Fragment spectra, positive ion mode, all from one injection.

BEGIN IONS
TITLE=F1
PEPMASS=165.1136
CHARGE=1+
165.1138 100 precursor
83.0606 83 C4H7N2+ (C4H6N2 lost)
148.0872 52 C8H10N3+ (NH3 lost)
66.0342 13 C4H4N+ (C4H9N3 lost)
107.0605 11 C6H7N2+ (C2H6N2 lost)
124.0870 9 C6H10N3+ (C2H3N lost)
END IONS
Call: Ion formula C8H13N4+; adduct and structure open. Estimated probability 1.00. Retention 22.7 min.

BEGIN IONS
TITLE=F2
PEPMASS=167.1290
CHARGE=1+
167.1300 100 precursor
125.0822 74 C5H9N4+ (C3H6 lost)
150.1028 62 C8H12N3+ (NH3 lost)
109.0761 46 C6H9N2+ (C2H6N2 lost)
124.0873 28 C6H10N3+ (C2H5N lost)
110.0835 18
59.0609 17 C2H7N2+
139.1238 14
125.8437 12
56.0499 11 C3H6N+
71.9798 10
51.9993 10
END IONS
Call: Ion formula C8H15N4+; adduct and structure open. Estimated probability 0.97. Retention 22.0 min.

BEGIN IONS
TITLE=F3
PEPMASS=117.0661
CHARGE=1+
75.0555 100 C2H7N2O+ (C2H2O lost)
76.0394 23 C2H6NO2+ (C2H3N lost)
59.0607 17 C2H7N2+ (C2H2O2 lost)
57.0451 6 C2H5N2+ (C2H4O2 lost)
58.0293 5 C2H4NO+ (C2H5NO lost)
85.0398 5 C3H5N2O+ (CH4O lost)
END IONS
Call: Likely formula C4H8N2O2 ([M+H]+, ion C4H9N2O2+). Estimated probability 0.95. Retention 22.0 min.
Candidates for C4H8N2O2 [M+H]+, with the chance of each: N-[(Z)-methoxyiminomethyl]acetamide, CON=CNC(C)=O 0.08; CC(=O)NNC(C)=O 0.07; methyl N'-acetylcarbamimidate, COC(N)=NC(C)=O 0.05; none of these 0.80

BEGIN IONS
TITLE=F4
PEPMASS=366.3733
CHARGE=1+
366.3734 100 precursor
349.3464 21 C24H45O+ (NH3 lost)
57.0703 16 C4H9+
69.0701 13 C5H9+
55.0547 12 C4H7+
83.0856 9 C6H11+
331.3373 8 C24H43+ (H2O + NH3 lost)
97.1013 4 C7H13+
95.0857 4 C7H11+
81.0699 3 C6H9+
71.0858 3 C5H11+
177.9617 3
267.1792 3
184.0172 2
END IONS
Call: Ion formula C24H48NO+; adduct and structure open. Estimated probability 0.99. Retention 21.9 min.

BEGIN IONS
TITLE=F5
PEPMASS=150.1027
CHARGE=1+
150.1028 100 precursor
109.0765 55 C6H9N2+ (C2H3N lost)
68.0497 29 C4H6N+ (C4H6N2 lost)
110.0840 26
109.0401 9
90.9723 6
51.0820 5
END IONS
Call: Ion formula C8H12N3+; adduct and structure open. Estimated probability 1.00. Retention 21.4 min.

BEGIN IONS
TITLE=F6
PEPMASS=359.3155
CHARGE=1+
341.3053 100 C21H41O3+ (H2O lost)
57.0703 37 C4H9+
71.0857 22 C5H11+
267.2684 21 C18H35O+ (C3H8O3 lost)
109.1014 17 C8H13+
81.0702 8 C6H9+
95.0857 8 C7H11+
285.2787 6 C18H37O2+ (C3H6O2 lost)
85.1014 5 C6H13+
83.0857 5 C6H11+
97.1015 5 C7H13+
292.2555 5
67.0546 4 C5H7+
144.9719 4
END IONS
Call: C21H42O4, [M+H]+: MG 18:0 or an isomer (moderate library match). Belongs to monoacylglycerol. Retention 21.3 min.

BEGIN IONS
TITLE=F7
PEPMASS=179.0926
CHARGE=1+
56.0136 100 C2H2NO+
179.0932 48 precursor
97.0398 45 C4H5N2O+ (C4H6N2 lost)
137.0824 15 C6H9N4+ (C2H2O lost)
68.0498 12 C4H6N+
95.0605 11 C5H7N2+ (C3H4N2O lost)
138.0667 11 C6H8N3O+ (C2H3N lost)
138.1028 9
97.0761 9 C5H9N2+ (C3H2N2O lost)
124.0870 9 C6H10N3+ (C2HNO lost)
120.0532 8
92.0578 8
91.0542 8
82.0653 4 C5H8N+ (C3H3N3O lost)
END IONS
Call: Ion formula C8H11N4O+; adduct and structure open. Estimated probability 0.93. Retention 22.1 min.

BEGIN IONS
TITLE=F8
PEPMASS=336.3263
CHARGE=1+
336.3264 100 precursor
319.2998 70 C22H39O+ (NH3 lost)
69.0702 26 C5H9+
67.0546 24 C5H7+
55.0548 21 C4H7+
81.0702 20 C6H9+
95.0856 19 C7H11+
301.2898 18 C22H37+ (H2O + NH3 lost)
83.0856 17 C6H11+
57.0703 8 C4H9+
97.1013 6 C7H13+
79.0545 5 C6H7+
198.1854 5 C12H24NO+
93.0699 4 C7H9+
END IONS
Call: Ion formula C22H42NO+; adduct and structure open. Estimated probability 0.99. Retention 21.7 min.

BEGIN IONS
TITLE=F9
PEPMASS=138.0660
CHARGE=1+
56.0136 100 C2H2NO+ (C4H6N2 lost)
97.0762 96
138.0665 90 precursor
56.0500 72 C3H6N+ (C3H2N2O lost)
97.0399 62 C4H5N2O+ (C2H3N lost)
121.0763 54
83.0607 51 C4H7N2+ (C2HNO lost)
70.0654 42 C4H8N+ (C2N2O lost)
95.0607 42 C5H7N2+ (HNCO lost)
94.0651 27
82.0653 26 C5H8N+ (CN2O lost)
80.0495 23 C5H6N+ (CH2N2O lost)
68.0497 21 C4H6N+ (C2H2N2O lost)
111.0552 21 C5H7N2O+ (HCN lost)
END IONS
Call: Ion formula C6H8N3O+; adduct and structure open. Estimated probability 1.00. Retention 21.6 min.

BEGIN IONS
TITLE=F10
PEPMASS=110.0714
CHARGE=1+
110.0715 100 precursor
69.0450 19 C3H5N2+ (C2H3N lost)
68.0498 13 C4H6N+ (CH2N2 lost)
87.0042 10
83.0606 6 C4H7N2+ (HCN lost)
93.0450 4 C5H5N2+ (NH3 lost)
77.9988 2
67.0294 2 C3H3N2+ (C2H5N lost)
56.0499 1 C3H6N+ (C2H2N2 lost)
96.0094 1
END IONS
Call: Ion formula C5H8N3+; adduct and structure open. Estimated probability 1.00. Retention 21.4 min.

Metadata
Organism or sample type: Camellia sinensis
Mass spectrometer: Thermo Q-Exactive Focus
Sample: material: dark tea leaves
Study: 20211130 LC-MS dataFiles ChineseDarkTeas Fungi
Tags: Chinese dark teas, fungi
Repository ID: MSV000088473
